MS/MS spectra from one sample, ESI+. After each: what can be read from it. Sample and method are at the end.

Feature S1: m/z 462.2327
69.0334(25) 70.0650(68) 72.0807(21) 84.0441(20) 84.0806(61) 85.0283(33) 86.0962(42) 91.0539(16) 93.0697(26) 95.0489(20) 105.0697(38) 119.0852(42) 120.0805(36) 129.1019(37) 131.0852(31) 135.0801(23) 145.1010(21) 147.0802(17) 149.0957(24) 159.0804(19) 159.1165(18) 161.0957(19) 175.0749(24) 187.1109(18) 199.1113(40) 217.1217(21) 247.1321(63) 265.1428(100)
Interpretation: Ion formula C21H36NO10+; adduct and structure open. Class: Prenol lipids. Estimated probability 0.92. CE 27.5.
Peaks: 69.0334: C4H5O+ | 85.0283: C4H5O2+ | 91.0539: C7H7+ | 93.0697: C7H9+ | 95.0489: C6H7O+ | 105.0697: C8H9+ | 119.0852: C9H11+ | 131.0852: C10H11+ | 135.0801: C9H11O+ | 145.1010: C11H13+ | 147.0802: C10H11O+ | 149.0957: C10H13O+ | 159.0804: C11H11O+ | 159.1165: C12H15+ | 161.0957: C11H13O+ | 175.0749: C11H11O2+ | 187.1109: C13H15O+ | 199.1113: C14H15O+ | 217.1217: C14H17O2+ | 247.1321: C15H19O3+ | 265.1428: C15H21O4+

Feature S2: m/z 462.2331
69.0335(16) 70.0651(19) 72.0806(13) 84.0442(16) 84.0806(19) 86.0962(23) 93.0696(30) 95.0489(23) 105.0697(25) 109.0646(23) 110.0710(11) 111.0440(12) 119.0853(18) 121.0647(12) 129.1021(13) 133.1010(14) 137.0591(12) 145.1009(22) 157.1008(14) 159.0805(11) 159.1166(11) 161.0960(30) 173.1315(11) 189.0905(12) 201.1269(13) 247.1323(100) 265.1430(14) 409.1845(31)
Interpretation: Ion formula probably C21H36NO10+. Estimated probability 0.82. CE 27.5.
Peaks: 69.0335: C4H5O+ | 93.0696: C7H9+ | 95.0489: C6H7O+ | 105.0697: C8H9+ | 109.0646: C7H9O+ | 111.0440: C6H7O2+ | 119.0853: C9H11+ | 121.0647: C8H9O+ | 133.1010: C10H13+ | 137.0591: C8H9O2+ | 145.1009: C11H13+ | 157.1008: C12H13+ | 159.0805: C11H11O+ | 159.1166: C12H15+ | 161.0960: C11H13O+ | 173.1315: C13H17+ | 189.0905: C12H13O2+ | 201.1269: C14H17O+ | 247.1323: C15H19O3+ | 265.1430: C15H21O4+ | 409.1845: C21H29O8+

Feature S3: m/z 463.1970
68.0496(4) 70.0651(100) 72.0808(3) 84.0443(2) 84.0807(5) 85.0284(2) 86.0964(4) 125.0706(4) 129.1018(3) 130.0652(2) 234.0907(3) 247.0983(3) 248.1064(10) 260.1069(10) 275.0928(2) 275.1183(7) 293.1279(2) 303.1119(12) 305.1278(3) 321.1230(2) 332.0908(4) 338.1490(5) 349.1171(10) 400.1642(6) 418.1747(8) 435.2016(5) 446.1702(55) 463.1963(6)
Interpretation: C25H27N4O5+; most likely C25H26N4O5 as [M+H]+. No structure assigned. Class: Carboxylic acids and derivatives. Estimated probability 0.92. CE 27.5.
Peaks: 70.0651: C4H8N+ | 84.0807: C5H10N+ | 86.0964: C5H12N+ | 248.1064: C17H14NO+ | 260.1069: C18H14NO+ | 275.1183: C18H15N2O+ | 303.1119: C19H15N2O2+ | 332.0908: C20H14NO4+ | 338.1490: C19H20N3O3+ | 349.1171: C20H17N2O4+ | 400.1642: C24H22N3O3+ | 418.1747: C24H24N3O4+ | 435.2016: C24H27N4O4+ | 446.1702: C25H24N3O5+ | 463.1963: C25H27N4O5+ (precursor)
Ranked candidates for C25H26N4O5 [M+H]+: NC1Cc2ccc(O)c(c2)-c2ccc3[nH]cc(c3c2)CC(C(=O)O)N=C(O)C2CCCN2C1=O (in silico), p=19% | not listed, p=81%

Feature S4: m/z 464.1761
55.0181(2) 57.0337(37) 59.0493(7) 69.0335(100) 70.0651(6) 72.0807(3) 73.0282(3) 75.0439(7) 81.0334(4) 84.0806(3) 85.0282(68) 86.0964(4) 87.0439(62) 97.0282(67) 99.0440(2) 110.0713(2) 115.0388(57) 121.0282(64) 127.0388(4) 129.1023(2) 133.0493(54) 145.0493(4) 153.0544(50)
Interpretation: Ion formula C19H30NO12+; adduct and structure open. Estimated probability 1.00. CE 27.5.
Peaks: 57.0337: C3H5O+ | 59.0493: C3H7O+ | 69.0335: C4H5O+ | 75.0439: C3H7O2+ | 85.0282: C4H5O2+ | 87.0439: C4H7O2+ | 97.0282: C5H5O2+ | 115.0388: C5H7O3+ | 121.0282: C7H5O2+ | 133.0493: C5H9O4+ | 153.0544: C8H9O3+

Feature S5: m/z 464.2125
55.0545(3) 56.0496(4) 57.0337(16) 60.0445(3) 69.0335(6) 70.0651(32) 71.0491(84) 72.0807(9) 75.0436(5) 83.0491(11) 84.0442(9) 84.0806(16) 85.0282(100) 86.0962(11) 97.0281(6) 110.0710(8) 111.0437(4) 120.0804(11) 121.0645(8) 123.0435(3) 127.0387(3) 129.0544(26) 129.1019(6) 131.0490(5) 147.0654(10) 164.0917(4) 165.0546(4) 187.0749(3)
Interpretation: Ion formula C20H34NO11+; adduct and structure open. Estimated probability 1.00. CE 27.5.
Peaks: 57.0337: C3H5O+ | 69.0335: C4H5O+ | 71.0491: C4H7O+ | 75.0436: C3H7O2+ | 83.0491: C5H7O+ | 85.0282: C4H5O2+ | 97.0281: C5H5O2+ | 111.0437: C6H7O2+ | 121.0645: C8H9O+ | 129.0544: C6H9O3+ | 131.0490: C9H7O+ | 147.0654: C6H11O4+

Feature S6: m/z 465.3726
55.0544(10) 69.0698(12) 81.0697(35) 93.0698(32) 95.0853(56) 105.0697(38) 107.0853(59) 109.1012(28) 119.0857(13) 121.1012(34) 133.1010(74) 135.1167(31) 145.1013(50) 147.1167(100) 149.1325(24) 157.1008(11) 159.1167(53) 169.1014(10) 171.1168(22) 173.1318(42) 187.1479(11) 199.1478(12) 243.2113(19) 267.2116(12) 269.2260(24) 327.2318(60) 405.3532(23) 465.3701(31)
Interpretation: Ion formula C32H49O2+; adduct and structure open. Class: Prenol lipids. Estimated probability 0.91. CE 27.5.
Peaks: 55.0544: C4H7+ | 69.0698: C5H9+ | 81.0697: C6H9+ | 93.0698: C7H9+ | 95.0853: C7H11+ | 105.0697: C8H9+ | 107.0853: C8H11+ | 109.1012: C8H13+ | 119.0857: C9H11+ | 121.1012: C9H13+ | 133.1010: C10H13+ | 135.1167: C10H15+ | 145.1013: C11H13+ | 147.1167: C11H15+ | 149.1325: C11H17+ | 157.1008: C12H13+ | 159.1167: C12H15+ | 169.1014: C13H13+ | 171.1168: C13H15+ | 173.1318: C13H17+ | 187.1479: C14H19+ | 199.1478: C15H19+ | 243.2113: C18H27+ | 269.2260: C20H29+ | 327.2318: C22H31O2+ | 465.3701: C32H49O2+ (precursor)

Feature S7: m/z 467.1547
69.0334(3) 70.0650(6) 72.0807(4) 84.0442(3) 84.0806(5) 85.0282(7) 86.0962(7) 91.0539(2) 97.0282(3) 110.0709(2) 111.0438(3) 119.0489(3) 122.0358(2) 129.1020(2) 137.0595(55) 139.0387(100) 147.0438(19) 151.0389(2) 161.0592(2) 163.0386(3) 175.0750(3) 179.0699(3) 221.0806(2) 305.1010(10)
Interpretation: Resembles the [M+H]+ spectrum of Catechin 3-O-glucose (OCC1OC(OC2Cc3c(O)cc(O)cc3OC2c2ccc(O)c(O)c2)C(O)C(O)C1O, m/z 453.1391); the precursor differs by +CH2. 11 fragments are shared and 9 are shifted. That gives C22H26O11 ([M+H]+). Probably one more CH2 (methylated form or homolog); the site is not known. The formula is firmer than the structure. CE 27.5.
Peaks: 85.0282: C4H5O2+ | 97.0282: C5H5O2+ | 111.0438: C6H7O2+ | 119.0489: C8H7O+ | 137.0595: C8H9O2+ | 139.0387: C7H7O3+ | 147.0438: C9H7O2+ | 151.0389: C8H7O3+ | 161.0592: C10H9O2+ | 163.0386: C9H7O3+ | 175.0750: C11H11O2+ | 179.0699: C10H11O3+ | 221.0806: C12H13O4+ | 305.1010: C16H17O6+

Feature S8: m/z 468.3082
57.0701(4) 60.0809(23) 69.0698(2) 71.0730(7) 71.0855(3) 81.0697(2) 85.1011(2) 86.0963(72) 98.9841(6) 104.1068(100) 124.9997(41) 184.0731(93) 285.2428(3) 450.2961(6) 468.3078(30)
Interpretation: Fragments are those of a lysophosphatidylcholine. Mass fits LPC 14:0, C22H46NO7P, as [M+H]+. CE 27.5.
Peaks: 57.0701: C4H9+ | 60.0809: C3H10N+ | 86.0963: C5H12N+ | 98.9841: H4O4P+ | 104.1068: C5H14NO+ | 124.9997: C2H6O4P+ | 184.0731: C5H15NO4P+ | 450.2961: C22H45NO6P+ | 468.3078: C22H47NO7P+ (precursor)

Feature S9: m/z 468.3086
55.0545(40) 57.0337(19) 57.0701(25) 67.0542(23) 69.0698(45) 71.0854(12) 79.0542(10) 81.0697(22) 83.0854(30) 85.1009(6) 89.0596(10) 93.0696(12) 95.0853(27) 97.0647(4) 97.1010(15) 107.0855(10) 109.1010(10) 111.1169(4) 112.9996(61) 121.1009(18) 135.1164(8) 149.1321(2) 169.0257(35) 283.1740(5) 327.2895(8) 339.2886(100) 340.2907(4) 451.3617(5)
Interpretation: Ion formula C22H47NO7P+; adduct and structure open. Class: Glycerophospholipids. Estimated probability 0.98. CE 27.5.
Peaks: 55.0545: C4H7+ | 57.0337: C3H5O+ | 57.0701: C4H9+ | 67.0542: C5H7+ | 69.0698: C5H9+ | 71.0854: C5H11+ | 79.0542: C6H7+ | 81.0697: C6H9+ | 83.0854: C6H11+ | 85.1009: C6H13+ | 89.0596: C4H9O2+ | 93.0696: C7H9+ | 95.0853: C7H11+ | 97.0647: C6H9O+ | 97.1010: C7H13+ | 107.0855: C8H11+ | 109.1010: C8H13+ | 111.1169: C8H15+ | 112.9996: CH6O4P+ | 121.1009: C9H13+ | 135.1164: C10H15+ | 169.0257: C4H10O5P+ | 327.2895: C20H39O3+ | 339.2886: C21H39O3+

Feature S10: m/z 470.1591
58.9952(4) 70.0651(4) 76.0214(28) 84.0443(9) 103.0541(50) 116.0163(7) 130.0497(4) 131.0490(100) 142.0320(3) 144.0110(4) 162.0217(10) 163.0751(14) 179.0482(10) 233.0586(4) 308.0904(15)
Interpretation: C20H28N3O8S+; most likely C20H27N3O8S as [M+H]+. No structure assigned. Estimated probability 0.97. CE 27.5.
Peaks: 76.0214: C2H6NS+ | 84.0443: C4H6NO+ | 103.0541: C8H7+ | 116.0163: C4H6NOS+ | 130.0497: C5H8NO3+ | 131.0490: C9H7O+ | 162.0217: C5H8NO3S+ | 163.0751: C10H11O2+
Ranked candidates for C20H27N3O8S [M+H]+: COc1cc(C=CCSCC(NC(=O)CCC(N)C(=O)O)C(=O)NCC(=O)O)ccc1O, p=23% | COc1cc(C=CCNC(CCC(=O)NC(CS)C(=O)NCC(=O)O)C(=O)O)ccc1O (in silico), p=5% | not listed, p=72%

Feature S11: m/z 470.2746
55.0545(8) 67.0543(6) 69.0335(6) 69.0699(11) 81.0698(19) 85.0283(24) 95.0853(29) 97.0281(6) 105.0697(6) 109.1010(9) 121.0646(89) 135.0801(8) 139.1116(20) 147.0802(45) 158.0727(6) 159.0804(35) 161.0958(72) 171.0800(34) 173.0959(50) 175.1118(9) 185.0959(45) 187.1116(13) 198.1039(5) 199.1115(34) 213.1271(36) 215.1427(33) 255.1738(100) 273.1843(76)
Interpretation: C24H40NO8+; most likely C24H36O8 as [M+NH4]+. No structure assigned. Estimated probability 0.99. CE 27.5.
Peaks: 55.0545: C4H7+ | 67.0543: C5H7+ | 69.0335: C4H5O+ | 69.0699: C5H9+ | 81.0698: C6H9+ | 85.0283: C4H5O2+ | 95.0853: C7H11+ | 97.0281: C5H5O2+ | 105.0697: C8H9+ | 109.1010: C8H13+ | 121.0646: C8H9O+ | 135.0801: C9H11O+ | 139.1116: C9H15O+ | 147.0802: C10H11O+ | 159.0804: C11H11O+ | 161.0958: C11H13O+ | 171.0800: C12H11O+ | 173.0959: C12H13O+ | 175.1118: C12H15O+ | 185.0959: C13H13O+ | 187.1116: C13H15O+ | 199.1115: C14H15O+ | 213.1271: C15H17O+ | 215.1427: C15H19O+ | 255.1738: C18H23O+ | 273.1843: C18H25O2+

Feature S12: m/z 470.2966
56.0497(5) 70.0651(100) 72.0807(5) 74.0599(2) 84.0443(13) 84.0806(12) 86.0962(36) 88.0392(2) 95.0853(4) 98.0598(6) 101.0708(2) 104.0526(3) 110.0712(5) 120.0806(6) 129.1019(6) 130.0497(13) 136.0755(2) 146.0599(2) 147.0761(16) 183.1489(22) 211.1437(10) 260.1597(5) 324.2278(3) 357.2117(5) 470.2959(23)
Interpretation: C22H40N5O6+; most likely C22H39N5O6 as [M+H]+. No structure assigned. Class: Polypeptides. Estimated probability 0.96. CE 27.5.
Peaks: 56.0497: C3H6N+ | 70.0651: C4H8N+ | 72.0807: C4H10N+ | 84.0443: C4H6NO+ | 84.0806: C5H10N+ | 86.0962: C5H12N+ | 95.0853: C7H11+ | 98.0598: C5H8NO+ | 110.0712: C5H8N3+ | 120.0806: C8H10N+ | 129.1019: C6H13N2O+ | 130.0497: C5H8NO3+ | 147.0761: C5H11N2O3+ | 183.1489: C10H19N2O+ | 211.1437: C11H19N2O2+ | 260.1597: C11H22N3O4+ | 357.2117: C16H29N4O5+ | 470.2959: C22H40N5O6+ (precursor)

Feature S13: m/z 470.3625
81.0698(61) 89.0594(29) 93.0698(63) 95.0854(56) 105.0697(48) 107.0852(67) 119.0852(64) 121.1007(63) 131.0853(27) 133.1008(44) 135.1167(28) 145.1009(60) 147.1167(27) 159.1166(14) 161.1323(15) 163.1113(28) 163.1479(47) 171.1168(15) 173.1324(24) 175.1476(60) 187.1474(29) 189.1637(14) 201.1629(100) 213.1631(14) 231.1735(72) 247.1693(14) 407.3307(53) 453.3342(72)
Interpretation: Ion formula C30H48NO3+; adduct and structure open. Estimated probability 1.00. CE 27.5.
Peaks: 81.0698: C6H9+ | 93.0698: C7H9+ | 95.0854: C7H11+ | 105.0697: C8H9+ | 107.0852: C8H11+ | 119.0852: C9H11+ | 121.1007: C9H13+ | 131.0853: C10H11+ | 133.1008: C10H13+ | 135.1167: C10H15+ | 145.1009: C11H13+ | 147.1167: C11H15+ | 159.1166: C12H15+ | 161.1323: C12H17+ | 163.1113: C11H15O+ | 163.1479: C12H19+ | 171.1168: C13H15+ | 173.1324: C13H17+ | 175.1476: C13H19+ | 187.1474: C14H19+ | 189.1637: C14H21+ | 201.1629: C15H21+ | 213.1631: C16H21+ | 231.1735: C16H23O+ | 247.1693: C16H23O2+ | 407.3307: C29H43O+ | 453.3342: C30H45O3+

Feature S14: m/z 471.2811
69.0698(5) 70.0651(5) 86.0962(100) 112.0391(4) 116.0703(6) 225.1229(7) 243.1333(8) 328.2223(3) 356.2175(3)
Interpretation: Ion formula C22H39N4O7+; adduct and structure open. Estimated probability 0.99. CE 27.5.
Peaks: 69.0698: C5H9+ | 70.0651: C4H8N+ | 86.0962: C5H12N+ | 116.0703: C5H10NO2+ | 225.1229: C11H17N2O3+ | 243.1333: C11H19N2O4+

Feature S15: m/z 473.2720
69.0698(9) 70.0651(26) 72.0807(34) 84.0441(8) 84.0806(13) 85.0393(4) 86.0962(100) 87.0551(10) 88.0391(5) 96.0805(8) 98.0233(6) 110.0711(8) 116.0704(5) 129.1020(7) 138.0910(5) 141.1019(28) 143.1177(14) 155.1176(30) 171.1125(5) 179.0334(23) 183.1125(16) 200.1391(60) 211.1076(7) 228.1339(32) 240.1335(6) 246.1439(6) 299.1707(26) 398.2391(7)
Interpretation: C20H37N6O7+; most likely C20H36N6O7 as [M+H]+. No structure assigned. Class: Polypeptides. Estimated probability 0.90. CE 27.5.
Peaks: 69.0698: C5H9+ | 70.0651: C4H8N+ | 72.0807: C4H10N+ | 84.0441: C4H6NO+ | 84.0806: C5H10N+ | 86.0962: C5H12N+ | 87.0551: C3H7N2O+ | 88.0391: C3H6NO2+ | 96.0805: C6H10N+ | 98.0233: C4H4NO2+ | 110.0711: C5H8N3+ | 116.0704: C5H10NO2+ | 129.1020: C6H13N2O+ | 138.0910: C8H12NO+ | 141.1019: C7H13N2O+ | 143.1177: C7H15N2O+ | 155.1176: C8H15N2O+ | 171.1125: C8H15N2O2+ | 179.0334: C9H7O4+ | 183.1125: C9H15N2O2+ | 200.1391: C9H18N3O2+ | 211.1076: C10H15N2O3+ | 228.1339: C10H18N3O3+ | 240.1335: C11H18N3O3+ | 246.1439: C10H20N3O4+ | 299.1707: C13H23N4O4+ | 398.2391: C18H32N5O5+

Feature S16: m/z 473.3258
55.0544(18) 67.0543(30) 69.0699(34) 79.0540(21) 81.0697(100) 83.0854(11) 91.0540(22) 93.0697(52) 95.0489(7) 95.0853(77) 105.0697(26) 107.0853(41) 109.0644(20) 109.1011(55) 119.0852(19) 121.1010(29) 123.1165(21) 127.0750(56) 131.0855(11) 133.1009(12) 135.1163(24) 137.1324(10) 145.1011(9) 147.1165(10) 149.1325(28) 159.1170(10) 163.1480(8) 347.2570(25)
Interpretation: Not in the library, but it fragments like Ergosterol peroxide (CC(C)C(C)C=CC(C)C1CCC2C1(C)CCC1C23C=CC2(CC(O)CCC12C)OO3) offset by +43.9898 = +CO2. (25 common, 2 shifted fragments) That gives C29H44O5 ([M+H]+). The link is tentative. CE 27.5.
Peaks: 55.0544: C4H7+ | 67.0543: C5H7+ | 69.0699: C5H9+ | 79.0540: C6H7+ | 81.0697: C6H9+ | 83.0854: C6H11+ | 91.0540: C7H7+ | 93.0697: C7H9+ | 95.0489: C6H7O+ | 95.0853: C7H11+ | 105.0697: C8H9+ | 107.0853: C8H11+ | 109.0644: C7H9O+ | 109.1011: C8H13+ | 119.0852: C9H11+ | 121.1010: C9H13+ | 123.1165: C9H15+ | 127.0750: C7H11O2+ | 131.0855: C10H11+ | 133.1009: C10H13+ | 135.1163: C10H15+ | 145.1011: C11H13+ | 147.1165: C11H15+ | 159.1170: C12H15+

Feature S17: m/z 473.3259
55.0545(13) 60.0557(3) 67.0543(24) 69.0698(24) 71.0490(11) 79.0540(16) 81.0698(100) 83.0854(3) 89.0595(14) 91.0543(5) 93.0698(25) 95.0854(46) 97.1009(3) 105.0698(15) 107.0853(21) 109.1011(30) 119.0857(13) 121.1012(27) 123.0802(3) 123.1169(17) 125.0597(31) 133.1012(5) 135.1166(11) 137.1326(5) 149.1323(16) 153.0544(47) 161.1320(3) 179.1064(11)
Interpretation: Ion formula C29H45O5+; adduct and structure open. Estimated probability 0.97. CE 27.5.
Peaks: 55.0545: C4H7+ | 67.0543: C5H7+ | 69.0698: C5H9+ | 71.0490: C4H7O+ | 79.0540: C6H7+ | 81.0698: C6H9+ | 91.0543: C7H7+ | 93.0698: C7H9+ | 95.0854: C7H11+ | 105.0698: C8H9+ | 107.0853: C8H11+ | 109.1011: C8H13+ | 119.0857: C9H11+ | 121.1012: C9H13+ | 123.1169: C9H15+ | 125.0597: C7H9O2+ | 133.1012: C10H13+ | 135.1166: C10H15+ | 137.1326: C10H17+ | 149.1323: C11H17+ | 153.0544: C8H9O3+ | 179.1064: C11H15O2+

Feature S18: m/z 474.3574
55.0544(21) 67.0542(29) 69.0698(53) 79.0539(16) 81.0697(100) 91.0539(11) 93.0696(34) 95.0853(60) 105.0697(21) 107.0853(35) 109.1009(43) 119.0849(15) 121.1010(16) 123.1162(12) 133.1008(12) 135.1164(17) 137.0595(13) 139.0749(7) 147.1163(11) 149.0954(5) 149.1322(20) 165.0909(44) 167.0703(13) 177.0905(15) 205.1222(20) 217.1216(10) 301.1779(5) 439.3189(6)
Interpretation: Ion formula C29H48NO4+; adduct and structure open. Estimated probability 1.00. CE 27.5.
Peaks: 55.0544: C4H7+ | 67.0542: C5H7+ | 69.0698: C5H9+ | 79.0539: C6H7+ | 81.0697: C6H9+ | 91.0539: C7H7+ | 93.0696: C7H9+ | 95.0853: C7H11+ | 105.0697: C8H9+ | 107.0853: C8H11+ | 109.1009: C8H13+ | 119.0849: C9H11+ | 121.1010: C9H13+ | 123.1162: C9H15+ | 133.1008: C10H13+ | 135.1164: C10H15+ | 137.0595: C8H9O2+ | 139.0749: C8H11O2+ | 147.1163: C11H15+ | 149.0954: C10H13O+ | 149.1322: C11H17+ | 165.0909: C10H13O2+ | 167.0703: C9H11O3+ | 177.0905: C11H13O2+ | 205.1222: C13H17O2+ | 217.1216: C14H17O2+ | 439.3189: C29H43O3+

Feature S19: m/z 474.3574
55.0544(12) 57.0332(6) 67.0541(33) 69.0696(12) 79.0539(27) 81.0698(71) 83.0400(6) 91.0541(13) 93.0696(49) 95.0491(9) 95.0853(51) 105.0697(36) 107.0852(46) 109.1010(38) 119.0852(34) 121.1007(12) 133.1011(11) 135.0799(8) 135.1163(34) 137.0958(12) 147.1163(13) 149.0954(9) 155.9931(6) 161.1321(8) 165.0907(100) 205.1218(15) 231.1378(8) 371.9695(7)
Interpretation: Ion formula C29H48NO4+; adduct and structure open. Class: Prenol lipids. Estimated probability 1.00. CE 27.5.
Peaks: 55.0544: C4H7+ | 57.0332: C3H5O+ | 67.0541: C5H7+ | 69.0696: C5H9+ | 79.0539: C6H7+ | 81.0698: C6H9+ | 91.0541: C7H7+ | 93.0696: C7H9+ | 95.0491: C6H7O+ | 95.0853: C7H11+ | 105.0697: C8H9+ | 107.0852: C8H11+ | 109.1010: C8H13+ | 119.0852: C9H11+ | 121.1007: C9H13+ | 133.1011: C10H13+ | 135.0799: C9H11O+ | 135.1163: C10H15+ | 137.0958: C9H13O+ | 147.1163: C11H15+ | 149.0954: C10H13O+ | 161.1321: C12H17+ | 165.0907: C10H13O2+ | 205.1218: C13H17O2+ | 231.1378: C15H19O2+

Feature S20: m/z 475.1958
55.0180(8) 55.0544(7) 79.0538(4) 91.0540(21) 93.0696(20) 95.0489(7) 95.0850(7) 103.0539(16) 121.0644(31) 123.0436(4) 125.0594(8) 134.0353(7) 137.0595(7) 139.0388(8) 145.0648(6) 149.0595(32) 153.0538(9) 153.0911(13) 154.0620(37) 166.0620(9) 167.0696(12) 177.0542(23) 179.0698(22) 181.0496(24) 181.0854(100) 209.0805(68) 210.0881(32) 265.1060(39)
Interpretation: Ion formula probably C25H31O9+. Estimated probability 0.84. CE 27.5.
Peaks: 55.0180: C3H3O+ | 55.0544: C4H7+ | 91.0540: C7H7+ | 93.0696: C7H9+ | 95.0489: C6H7O+ | 95.0850: C7H11+ | 103.0539: C8H7+ | 121.0644: C8H9O+ | 125.0594: C7H9O2+ | 137.0595: C8H9O2+ | 139.0388: C7H7O3+ | 145.0648: C10H9O+ | 149.0595: C9H9O2+ | 153.0538: C8H9O3+ | 153.0911: C9H13O2+ | 154.0620: C8H10O3+• | 167.0696: C9H11O3+ | 177.0542: C10H9O3+ | 179.0698: C10H11O3+ | 181.0496: C9H9O4+ | 181.0854: C10H13O3+ | 209.0805: C11H13O4+ | 210.0881: C11H14O4+• | 265.1060: C14H17O5+

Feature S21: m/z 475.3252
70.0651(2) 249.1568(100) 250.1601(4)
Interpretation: No confident match or formula. CE 27.5.

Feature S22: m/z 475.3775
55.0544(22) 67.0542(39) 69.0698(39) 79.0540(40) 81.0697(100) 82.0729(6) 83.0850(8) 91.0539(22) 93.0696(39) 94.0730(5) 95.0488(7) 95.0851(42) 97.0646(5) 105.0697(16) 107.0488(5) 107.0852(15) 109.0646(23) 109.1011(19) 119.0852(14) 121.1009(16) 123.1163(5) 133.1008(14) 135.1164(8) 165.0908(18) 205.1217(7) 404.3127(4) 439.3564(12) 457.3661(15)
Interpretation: Ion formula probably C30H51O4+. Estimated probability 0.84. CE 27.5.
Peaks: 55.0544: C4H7+ | 67.0542: C5H7+ | 69.0698: C5H9+ | 79.0540: C6H7+ | 81.0697: C6H9+ | 83.0850: C6H11+ | 91.0539: C7H7+ | 93.0696: C7H9+ | 95.0488: C6H7O+ | 95.0851: C7H11+ | 97.0646: C6H9O+ | 105.0697: C8H9+ | 107.0488: C7H7O+ | 107.0852: C8H11+ | 109.0646: C7H9O+ | 109.1011: C8H13+ | 119.0852: C9H11+ | 121.1009: C9H13+ | 123.1163: C9H15+ | 133.1008: C10H13+ | 135.1164: C10H15+ | 165.0908: C10H13O2+ | 205.1217: C13H17O2+ | 439.3564: C30H47O2+ | 457.3661: C30H49O3+

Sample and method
Source given for the study: Manihot esculenta
Mass spectrometer: Q Exactive
Dataset: Reference metabolome of Manihot esculenta, several tissues, redundant spectra removed
